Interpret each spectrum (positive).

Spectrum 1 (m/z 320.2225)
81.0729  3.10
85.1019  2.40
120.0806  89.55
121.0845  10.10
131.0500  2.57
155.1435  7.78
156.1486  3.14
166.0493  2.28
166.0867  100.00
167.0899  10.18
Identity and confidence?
[M+H]+, C19H29NO3, CCCCCCCCCC(=O)NC(Cc1ccccc1)C(=O)O, Phe-C10:0 [level 2]. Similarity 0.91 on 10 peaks. Eluted at 270 s.
Fragment ions: 166.0867 C9H12NO2+ from *NC(Cc1ccccc1)C(=O)O; 155.1435 C10H19O+ from *C(=O)CCCCCCCCC; 85.1019 C6H13+

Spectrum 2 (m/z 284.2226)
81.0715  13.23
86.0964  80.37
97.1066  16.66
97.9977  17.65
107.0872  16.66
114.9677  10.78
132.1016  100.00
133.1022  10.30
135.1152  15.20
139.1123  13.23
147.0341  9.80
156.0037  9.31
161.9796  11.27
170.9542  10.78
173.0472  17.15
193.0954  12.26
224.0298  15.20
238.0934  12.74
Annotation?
Ion C16H30NO3+, likely [M+H]+ of C16H29NO3; structure open. Eluted at 245 s.
Fragment ions: 139.1123 C9H15O+; 132.1016 C6H14NO2+; 86.0964 C5H12N+

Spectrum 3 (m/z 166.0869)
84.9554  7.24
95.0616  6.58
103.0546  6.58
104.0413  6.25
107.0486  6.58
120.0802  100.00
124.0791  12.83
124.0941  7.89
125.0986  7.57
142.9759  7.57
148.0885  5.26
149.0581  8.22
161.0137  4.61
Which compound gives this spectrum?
The ion is C9H12NO2+. Eluted at 402 s.
Fragment ions: 107.0486 C7H7O+ (C2H5NO lost); 103.0546 C8H7+ (CH5NO2 lost)
Ranked candidates: Cinnamic acid, O=C(O)C=Cc1ccccc1 as [M+NH4]+: 30%; Phenylalanine, NC(Cc1ccccc1)C(=O)O as [M+H]+: 13%; none of these: 57%

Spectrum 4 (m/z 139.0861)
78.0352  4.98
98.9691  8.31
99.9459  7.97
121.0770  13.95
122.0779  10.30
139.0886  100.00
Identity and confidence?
Unknown. Eluted at 252 s.

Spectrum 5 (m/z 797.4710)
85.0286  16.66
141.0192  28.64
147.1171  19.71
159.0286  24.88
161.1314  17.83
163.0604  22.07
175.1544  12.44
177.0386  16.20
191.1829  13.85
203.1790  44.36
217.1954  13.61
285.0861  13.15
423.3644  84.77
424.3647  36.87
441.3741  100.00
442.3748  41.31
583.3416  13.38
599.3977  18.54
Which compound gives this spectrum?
The ion is C42H69O14+. Eluted at 221 s.
Fragment ions: 599.3977 C29H59O12+; 441.3741 C30H49O2+; 217.1954 C16H25+; 203.1790 C15H23+; 177.0386 C6H9O6+; 163.0604 C6H11O5+; 161.1314 C12H17+; 159.0286 C6H7O5+; 147.1171 C11H15+; 85.0286 C4H5O2+
Ranked candidates for C42H68O14 [M+H]+: Soyasaponin III, CC1(C)CC(O)C2(C)CCC3(C)C(=CCC4C5(C)CCC(OC6OC(C(=O)O)C(O)C(O)C6OC6OC(CO)C(O)C(O)C6O)C(C)(CO)C5CCC43C)C2C1: 14%; CC1(C)CCC2(CO)C(O)CC3(C)C(=CCC4C5(C)CCC(OC6OC(C(=O)O)C(O)C(OC7OC(CO)C(O)C(O)C7O)C6O)C(C)(C)C5CCC43C)C2C1: 4%; none of these: 82%

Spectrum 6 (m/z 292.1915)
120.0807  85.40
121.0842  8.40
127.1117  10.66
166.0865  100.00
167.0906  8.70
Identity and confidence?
Neutral formula C17H25NO3 ([M+H]+); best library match Phe-C8:0, SMILES C(C)CCCCCC(=O)NC(Cc1ccccc1)C(=O)O. No standard was run, so an isomer is possible. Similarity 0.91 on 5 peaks. Eluted at 229 s.
Fragment ions: 166.0865 C9H12NO2+ from *NC(Cc1ccccc1)C(=O)O; 127.1117 C8H15O+ from *C(=O)CCCCCCC

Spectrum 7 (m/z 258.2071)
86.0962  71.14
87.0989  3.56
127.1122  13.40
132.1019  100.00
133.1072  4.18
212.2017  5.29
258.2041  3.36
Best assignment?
Ion C14H28NO3+, likely [M+H]+ of C14H27NO3; structure open. Eluted at 225 s.
Fragment ions: 258.2041 precursor; 212.2017 C13H26NO+ (CH2O2 lost); 132.1019 C6H14NO2+; 127.1122 C8H15O+; 86.0962 C5H12N+
Ranked candidates for C14H27NO3 [M+H]+: Leu-C8:0, CCCCCCCC(=O)NC(CC(C)C)C(=O)O: 14%; 3-methyl-2-(octanoylamino)pentanoic acid, CCCCCCCC(=O)NC(C(=O)O)C(C)CC (in silico): 6%; none of these: 80%

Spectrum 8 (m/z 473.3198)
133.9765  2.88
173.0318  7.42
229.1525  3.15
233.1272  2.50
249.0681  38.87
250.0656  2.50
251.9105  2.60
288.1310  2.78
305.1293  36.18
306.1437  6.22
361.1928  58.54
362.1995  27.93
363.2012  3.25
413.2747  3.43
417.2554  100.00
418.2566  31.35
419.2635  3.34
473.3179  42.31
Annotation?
Ion C29H46O3P+, likely [M+H]+ of C29H45O3P; structure open. Eluted at 457 s.
Fragment ions: 473.3179 precursor; 417.2554 C25H38O3P+ (C4H8 lost); 362.1995 C21H31O3P+•; 361.1928 C21H30O3P+; 305.1293 C17H22O3P+
Ranked candidates for C29H45O3P [M+H]+: CC(C)(C)c1ccc(OP(C)(=O)Oc2ccc(C(C)(C)C)cc2C(C)(C)C)c(C(C)(C)C)c1: 25%; bis(2,4-ditert-butylphenyl) methyl phosphite, COP(Oc1ccc(C(C)(C)C)cc1C(C)(C)C)Oc1ccc(C(C)(C)C)cc1C(C)(C)C: 14%; Cc1cc(C(C)(C)C)c(OP(O)Oc2ccc(C(C)(C)C)cc2C(C)(C)C)c(C(C)(C)C)c1: 11%; none of these: 50%

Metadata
Study organism: Homo sapiens
MS platform: maXis
Study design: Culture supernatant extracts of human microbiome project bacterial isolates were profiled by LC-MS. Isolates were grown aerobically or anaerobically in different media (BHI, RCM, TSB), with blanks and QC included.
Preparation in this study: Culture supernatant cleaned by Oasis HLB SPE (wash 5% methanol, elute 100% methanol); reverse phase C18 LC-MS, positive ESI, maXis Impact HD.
Run details: material: culture supernatant; method: C18 reverse phase, positive ESI, maXis Impact HD; setting: anaerobic; medium: tryptic soy broth; extract: SPE, 100% methanol elution; strain: Bacteroides finegoldii CL09T03C10
Title: HMP cultures full set
Repository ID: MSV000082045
